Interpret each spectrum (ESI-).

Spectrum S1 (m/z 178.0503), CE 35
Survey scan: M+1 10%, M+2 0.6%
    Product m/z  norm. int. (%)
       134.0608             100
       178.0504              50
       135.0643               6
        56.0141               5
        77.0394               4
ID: Ion formula C9H8NO3-; adduct and structure open. Confidence 1.00. Eluted at 306 s.
Annotated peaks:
- 56.0141 = C2H2NO-
- 134.0608 = C8H8NO- (loss of CO2)
- 178.0504 = precursor

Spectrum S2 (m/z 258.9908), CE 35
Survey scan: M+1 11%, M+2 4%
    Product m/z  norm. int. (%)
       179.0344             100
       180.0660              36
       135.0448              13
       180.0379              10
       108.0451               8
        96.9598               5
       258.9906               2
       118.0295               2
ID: Likely formula C9H8O7S ([M-H]-, ion C9H7O7S-). Likely class: Cinnamic acids and derivatives. Confidence 0.98. Eluted at 306 s.
Annotated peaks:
- 96.9598 = HO4S-
- 135.0448 = C8H7O2-
- 179.0344 = C9H7O4- (loss of SO3)
- 258.9906 = precursor
Possible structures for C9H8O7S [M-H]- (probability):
- Caffeic acid 4-O-sulfate, O=C(O)C=Cc1ccc(OS(=O)(=O)O)c(O)c1 9%
- caffeic acid 3-sulfate, O=C(O)C=Cc1ccc(O)c(OS(=O)(=O)O)c1 7%
- other 84%

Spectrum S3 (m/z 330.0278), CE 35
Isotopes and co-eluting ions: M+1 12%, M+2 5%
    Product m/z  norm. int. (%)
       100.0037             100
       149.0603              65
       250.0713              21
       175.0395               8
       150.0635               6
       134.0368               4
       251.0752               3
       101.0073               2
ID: Likely formula C12H13NO8S ([M-H]-, ion C12H12NO8S-). Likely class: Carboxylic acids and derivatives. Confidence 0.99. Eluted at 306 s.
Annotated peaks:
- 100.0037 = C3H2NO3-
- 149.0603 = C9H9O2-
- 175.0395 = C10H7O3-
- 250.0713 = C12H12NO5- (loss of SO3)
Possible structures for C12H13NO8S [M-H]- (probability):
- COc1cc(C=CC(=O)NCC(=O)O)ccc1OS(=O)(=O)O (in silico) 11%
- other 89%

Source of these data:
Instrument: Thermo Orbitrap Exploris 480
Run type: pooled QC
Sample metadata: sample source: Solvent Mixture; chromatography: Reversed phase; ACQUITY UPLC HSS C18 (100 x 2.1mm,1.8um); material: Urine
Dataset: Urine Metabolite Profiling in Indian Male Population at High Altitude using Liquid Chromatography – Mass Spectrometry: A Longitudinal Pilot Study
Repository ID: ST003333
